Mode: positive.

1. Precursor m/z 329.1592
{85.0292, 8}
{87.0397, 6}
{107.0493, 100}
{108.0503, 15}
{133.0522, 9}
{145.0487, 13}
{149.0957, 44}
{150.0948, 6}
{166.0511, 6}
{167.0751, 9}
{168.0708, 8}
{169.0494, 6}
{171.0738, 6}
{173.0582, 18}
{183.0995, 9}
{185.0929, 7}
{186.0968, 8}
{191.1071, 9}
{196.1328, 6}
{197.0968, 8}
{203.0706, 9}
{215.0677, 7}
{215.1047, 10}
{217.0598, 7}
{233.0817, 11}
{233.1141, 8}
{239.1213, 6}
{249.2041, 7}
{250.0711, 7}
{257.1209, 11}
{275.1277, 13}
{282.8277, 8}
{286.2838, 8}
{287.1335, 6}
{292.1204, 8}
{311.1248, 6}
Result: Likely formula C16H24O7 ([M+H]+, ion C16H25O7+). Estimated probability 0.91. RT 1.6 min.
Ranked candidates for C16H24O7 [M+H]+: Rhododendrin, CC(CCc1ccc(O)cc1)OC1OC(CO)C(O)C(O)C1O, p=31%; CC(O)CCc1ccc(OC2OC(CO)C(O)C(O)C2O)cc1, p=25%; not listed, p=44%

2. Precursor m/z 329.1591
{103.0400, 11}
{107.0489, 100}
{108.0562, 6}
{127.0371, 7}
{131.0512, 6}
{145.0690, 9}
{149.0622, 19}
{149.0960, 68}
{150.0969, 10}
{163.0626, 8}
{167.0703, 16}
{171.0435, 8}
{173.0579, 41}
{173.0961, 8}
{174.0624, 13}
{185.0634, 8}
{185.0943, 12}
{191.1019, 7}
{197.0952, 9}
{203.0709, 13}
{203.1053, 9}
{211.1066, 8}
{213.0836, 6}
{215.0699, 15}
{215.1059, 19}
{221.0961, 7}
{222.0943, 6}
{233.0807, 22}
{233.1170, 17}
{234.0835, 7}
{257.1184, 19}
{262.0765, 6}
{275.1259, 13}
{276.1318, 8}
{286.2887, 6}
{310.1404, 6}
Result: Likely formula C16H24O7 ([M+H]+, ion C16H25O7+). Estimated probability 0.96. RT 2.1 min.
Ranked candidates for C16H24O7 [M+H]+: Rhododendrin, CC(CCc1ccc(O)cc1)OC1OC(CO)C(O)C(O)C1O, p=28%; CC(O)CCc1ccc(OC2OC(CO)C(O)C(O)C2O)cc1, p=10%; not listed, p=62%

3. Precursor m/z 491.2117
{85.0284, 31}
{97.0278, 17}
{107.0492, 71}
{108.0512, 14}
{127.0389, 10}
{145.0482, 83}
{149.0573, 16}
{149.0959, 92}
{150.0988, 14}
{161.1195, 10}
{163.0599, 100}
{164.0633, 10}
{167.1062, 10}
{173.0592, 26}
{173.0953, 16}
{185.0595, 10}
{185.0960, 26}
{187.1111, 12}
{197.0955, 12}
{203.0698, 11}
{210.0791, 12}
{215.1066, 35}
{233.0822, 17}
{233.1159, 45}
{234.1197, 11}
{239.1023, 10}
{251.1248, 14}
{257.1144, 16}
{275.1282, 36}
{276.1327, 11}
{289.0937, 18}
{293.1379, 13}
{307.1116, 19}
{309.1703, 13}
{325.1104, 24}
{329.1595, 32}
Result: Likely formula C22H34O12 ([M+H]+, ion C22H35O12+). Estimated probability 0.98. RT 2.7 min.
Ranked candidates for C22H34O12 [M+H]+: CC(CCc1ccc(O)cc1)OC1OC(COC2OC(CO)C(O)C(O)C2O)C(O)C(O)C1O (in silico), p=12%; not listed, p=88%

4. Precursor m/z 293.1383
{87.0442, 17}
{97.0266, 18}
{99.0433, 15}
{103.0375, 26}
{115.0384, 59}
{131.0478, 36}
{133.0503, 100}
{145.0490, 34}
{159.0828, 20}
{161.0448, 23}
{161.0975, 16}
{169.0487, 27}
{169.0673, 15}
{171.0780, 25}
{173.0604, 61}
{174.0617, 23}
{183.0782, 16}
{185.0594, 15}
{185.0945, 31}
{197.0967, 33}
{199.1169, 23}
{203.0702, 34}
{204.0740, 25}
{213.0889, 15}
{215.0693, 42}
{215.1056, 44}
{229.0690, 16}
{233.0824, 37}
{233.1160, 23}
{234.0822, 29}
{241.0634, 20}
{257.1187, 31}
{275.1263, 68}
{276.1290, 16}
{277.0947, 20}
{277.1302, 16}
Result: Ion formula C16H21O5+; adduct and structure open. Estimated probability 0.93. RT 2.9 min.

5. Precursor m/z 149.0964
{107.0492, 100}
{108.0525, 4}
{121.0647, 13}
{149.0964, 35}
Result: Ion formula C10H13O+; adduct and structure open. Estimated probability 1.00. RT 2.9 min.

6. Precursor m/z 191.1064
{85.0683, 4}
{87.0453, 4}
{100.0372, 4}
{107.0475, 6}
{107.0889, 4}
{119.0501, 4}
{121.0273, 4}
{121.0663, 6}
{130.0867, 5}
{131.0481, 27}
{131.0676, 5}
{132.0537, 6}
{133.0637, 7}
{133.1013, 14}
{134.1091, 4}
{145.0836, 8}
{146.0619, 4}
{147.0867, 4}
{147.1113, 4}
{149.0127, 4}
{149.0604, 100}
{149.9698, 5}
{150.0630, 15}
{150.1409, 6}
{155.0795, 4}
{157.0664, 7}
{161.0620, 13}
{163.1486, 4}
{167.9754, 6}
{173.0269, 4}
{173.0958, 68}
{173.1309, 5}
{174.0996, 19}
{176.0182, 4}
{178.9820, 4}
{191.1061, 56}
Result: Ion formula C12H15O2+; adduct and structure open. Estimated probability 0.99. RT 2.9 min.

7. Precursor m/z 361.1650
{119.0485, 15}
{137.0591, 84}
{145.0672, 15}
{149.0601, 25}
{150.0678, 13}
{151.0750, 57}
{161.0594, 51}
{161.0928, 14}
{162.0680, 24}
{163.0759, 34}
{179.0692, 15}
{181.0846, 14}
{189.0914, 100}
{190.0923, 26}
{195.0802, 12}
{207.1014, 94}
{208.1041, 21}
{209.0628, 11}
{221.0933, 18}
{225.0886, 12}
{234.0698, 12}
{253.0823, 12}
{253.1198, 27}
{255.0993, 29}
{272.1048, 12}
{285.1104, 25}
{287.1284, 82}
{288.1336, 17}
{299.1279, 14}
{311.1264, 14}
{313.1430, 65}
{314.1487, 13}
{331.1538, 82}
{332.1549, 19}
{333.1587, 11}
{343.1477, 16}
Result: Ion formula C20H25O6+; adduct and structure open. Estimated probability 1.00. RT 3.0 min.

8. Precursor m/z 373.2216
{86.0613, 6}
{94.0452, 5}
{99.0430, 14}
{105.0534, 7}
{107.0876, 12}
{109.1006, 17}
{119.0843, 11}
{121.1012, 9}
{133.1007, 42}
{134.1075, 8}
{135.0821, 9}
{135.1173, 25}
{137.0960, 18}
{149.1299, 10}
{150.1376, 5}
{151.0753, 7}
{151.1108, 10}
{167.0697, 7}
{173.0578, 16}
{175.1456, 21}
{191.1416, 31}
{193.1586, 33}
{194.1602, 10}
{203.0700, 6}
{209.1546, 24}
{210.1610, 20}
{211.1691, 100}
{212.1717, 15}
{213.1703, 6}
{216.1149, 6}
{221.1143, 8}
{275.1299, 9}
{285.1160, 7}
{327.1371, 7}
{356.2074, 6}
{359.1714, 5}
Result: Likely formula C19H32O7 ([M+H]+, ion C19H33O7+). Estimated probability 0.95. RT 3.0 min.

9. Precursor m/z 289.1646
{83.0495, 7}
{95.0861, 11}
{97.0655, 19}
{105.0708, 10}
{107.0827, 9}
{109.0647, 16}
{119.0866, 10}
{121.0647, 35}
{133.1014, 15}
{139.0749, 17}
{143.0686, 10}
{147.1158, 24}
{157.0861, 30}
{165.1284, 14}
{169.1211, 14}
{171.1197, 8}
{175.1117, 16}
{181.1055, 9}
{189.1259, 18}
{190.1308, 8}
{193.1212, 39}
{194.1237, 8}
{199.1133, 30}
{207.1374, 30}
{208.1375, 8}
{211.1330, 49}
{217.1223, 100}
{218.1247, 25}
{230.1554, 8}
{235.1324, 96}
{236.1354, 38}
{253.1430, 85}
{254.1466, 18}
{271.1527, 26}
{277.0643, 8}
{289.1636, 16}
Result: Likely formula C14H24O6 ([M+H]+, ion C14H25O6+). Estimated probability 0.95. RT 3.2 min.
Ranked candidates for C14H24O6 [M+H]+: 3,10-dihydroxy-4,9-dimethyldodec-6-enedioic acid, CC(CC=CCC(C)C(O)CC(=O)O)C(O)CC(=O)O, p=30%; not listed, p=70%

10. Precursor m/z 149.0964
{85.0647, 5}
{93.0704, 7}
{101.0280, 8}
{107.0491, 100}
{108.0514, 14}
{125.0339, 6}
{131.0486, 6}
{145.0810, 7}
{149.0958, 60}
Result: Ion formula C10H13O+; adduct and structure open. Estimated probability 1.00. RT 3.2 min.

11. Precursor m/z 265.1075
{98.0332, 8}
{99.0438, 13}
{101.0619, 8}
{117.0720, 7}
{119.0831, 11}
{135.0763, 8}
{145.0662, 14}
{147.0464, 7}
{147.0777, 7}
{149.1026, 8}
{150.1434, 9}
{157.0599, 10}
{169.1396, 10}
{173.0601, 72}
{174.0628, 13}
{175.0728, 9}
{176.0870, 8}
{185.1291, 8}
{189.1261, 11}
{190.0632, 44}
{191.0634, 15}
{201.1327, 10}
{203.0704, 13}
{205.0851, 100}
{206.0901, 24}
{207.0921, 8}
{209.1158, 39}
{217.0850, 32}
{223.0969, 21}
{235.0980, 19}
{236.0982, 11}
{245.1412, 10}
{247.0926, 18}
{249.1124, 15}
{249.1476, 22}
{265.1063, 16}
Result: Ion formula C14H17O5+; adduct and structure open. Estimated probability 1.00. RT 3.4 min.
Ranked candidates for C14H16O5 [M+H]+: COC(=O)C=CC=Cc1cc(OC)c(O)c(OC)c1, p=13%; not listed, p=87%

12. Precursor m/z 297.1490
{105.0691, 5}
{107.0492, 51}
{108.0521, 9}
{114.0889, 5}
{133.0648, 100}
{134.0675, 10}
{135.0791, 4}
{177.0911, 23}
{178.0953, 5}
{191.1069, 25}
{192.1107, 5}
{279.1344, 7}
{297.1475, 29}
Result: Ion formula C19H21O3+; adduct and structure open. Estimated probability 1.00. RT 3.5 min.

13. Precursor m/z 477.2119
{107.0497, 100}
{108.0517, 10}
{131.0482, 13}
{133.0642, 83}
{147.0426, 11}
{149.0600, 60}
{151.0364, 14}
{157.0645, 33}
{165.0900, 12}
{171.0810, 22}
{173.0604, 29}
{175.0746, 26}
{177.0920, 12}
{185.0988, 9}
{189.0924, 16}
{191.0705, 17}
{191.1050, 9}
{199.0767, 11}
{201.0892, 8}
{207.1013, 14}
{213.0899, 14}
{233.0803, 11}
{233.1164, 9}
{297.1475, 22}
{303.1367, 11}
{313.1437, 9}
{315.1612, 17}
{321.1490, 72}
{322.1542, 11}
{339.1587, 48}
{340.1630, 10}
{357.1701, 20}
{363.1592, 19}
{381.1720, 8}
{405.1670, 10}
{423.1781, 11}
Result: Likely formula C25H32O9 ([M+H]+, ion C25H33O9+). Estimated probability 0.93. RT 3.5 min.

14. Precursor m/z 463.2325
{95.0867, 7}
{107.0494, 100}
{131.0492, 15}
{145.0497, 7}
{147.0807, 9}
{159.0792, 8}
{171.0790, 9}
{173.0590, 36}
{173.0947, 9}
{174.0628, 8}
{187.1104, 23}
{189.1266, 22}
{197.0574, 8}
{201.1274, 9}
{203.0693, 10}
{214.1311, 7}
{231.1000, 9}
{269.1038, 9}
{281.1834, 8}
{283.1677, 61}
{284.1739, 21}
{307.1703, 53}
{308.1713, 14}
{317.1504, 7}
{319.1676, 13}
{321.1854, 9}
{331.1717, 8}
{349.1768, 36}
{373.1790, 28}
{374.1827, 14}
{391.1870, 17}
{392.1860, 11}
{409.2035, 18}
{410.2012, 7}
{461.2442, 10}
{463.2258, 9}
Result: Likely formula C25H34O8 ([M+H]+, ion C25H35O8+). Estimated probability 0.95. RT 3.7 min.
Ranked candidates for C25H34O8 [M+H]+: OCC1OC(OC(CCCCc2ccc(O)cc2)CCc2ccc(O)cc2)C(O)C(O)C1O, p=10%; not listed, p=90%

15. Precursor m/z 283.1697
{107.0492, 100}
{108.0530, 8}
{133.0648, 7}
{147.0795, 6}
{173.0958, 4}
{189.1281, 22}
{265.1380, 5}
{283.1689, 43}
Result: Ion formula C19H23O2+; adduct and structure open. Estimated probability 1.00. RT 3.7 min.
Ranked candidates for C19H24O3 [M+H-H2O]+: Centrolobol, Oc1ccc(CCCCC(O)CCc2ccc(O)cc2)cc1, p=10%; not listed, p=90%

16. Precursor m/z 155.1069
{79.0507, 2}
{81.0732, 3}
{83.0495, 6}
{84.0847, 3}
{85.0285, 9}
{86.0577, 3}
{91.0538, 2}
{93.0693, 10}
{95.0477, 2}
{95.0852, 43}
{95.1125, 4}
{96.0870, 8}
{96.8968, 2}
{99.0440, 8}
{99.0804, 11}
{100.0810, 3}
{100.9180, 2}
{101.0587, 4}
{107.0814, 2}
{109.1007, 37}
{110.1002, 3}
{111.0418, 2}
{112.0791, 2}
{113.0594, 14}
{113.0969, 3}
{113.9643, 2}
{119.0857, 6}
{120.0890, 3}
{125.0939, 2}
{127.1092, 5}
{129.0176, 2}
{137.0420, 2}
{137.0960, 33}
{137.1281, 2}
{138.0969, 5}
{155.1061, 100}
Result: Ion formula C9H15O2+; adduct and structure open. Estimated probability 1.00. RT 3.8 min.

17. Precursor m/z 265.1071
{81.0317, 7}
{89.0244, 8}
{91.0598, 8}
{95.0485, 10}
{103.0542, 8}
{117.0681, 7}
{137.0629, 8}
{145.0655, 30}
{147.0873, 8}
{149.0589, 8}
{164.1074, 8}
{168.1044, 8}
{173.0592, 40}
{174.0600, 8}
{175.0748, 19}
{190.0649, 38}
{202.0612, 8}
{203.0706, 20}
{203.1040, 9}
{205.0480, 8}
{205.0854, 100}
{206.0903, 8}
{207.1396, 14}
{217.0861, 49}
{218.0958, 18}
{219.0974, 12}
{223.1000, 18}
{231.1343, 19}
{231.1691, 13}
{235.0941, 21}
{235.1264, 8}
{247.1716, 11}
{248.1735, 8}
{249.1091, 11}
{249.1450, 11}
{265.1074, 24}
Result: Ion formula C14H17O5+; adduct and structure open. Estimated probability 1.00. RT 3.9 min.

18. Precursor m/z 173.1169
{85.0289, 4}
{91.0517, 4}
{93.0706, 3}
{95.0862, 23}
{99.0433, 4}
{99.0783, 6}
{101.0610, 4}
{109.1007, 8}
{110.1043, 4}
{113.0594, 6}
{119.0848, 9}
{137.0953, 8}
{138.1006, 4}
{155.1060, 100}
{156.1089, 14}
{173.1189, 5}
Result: Likely formula C9H16O3 ([M+H]+, ion C9H17O3+). Estimated probability 0.95. RT 4.0 min.
Ranked candidates for C9H16O3 [M+H]+: 4-oxononanoic acid, CCCCCC(=O)CCC(=O)O, p=20%; 6-(2-hydroxybutyl)oxan-2-one, CCC(O)CC1CCCC(=O)O1, p=6%; not listed, p=74%

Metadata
Listed for the study as a whole: Homo sapiens, environmental samples
Mass spectrometer: maXis
Study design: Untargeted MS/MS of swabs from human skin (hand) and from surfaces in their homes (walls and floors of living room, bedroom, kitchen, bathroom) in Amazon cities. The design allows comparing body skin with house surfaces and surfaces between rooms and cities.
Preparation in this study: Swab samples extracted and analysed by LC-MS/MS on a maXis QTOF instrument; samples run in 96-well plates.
Material: house floor surface
Dataset: Amazon skin and environmental samples
Keywords: Amazon, skin, environment
Repository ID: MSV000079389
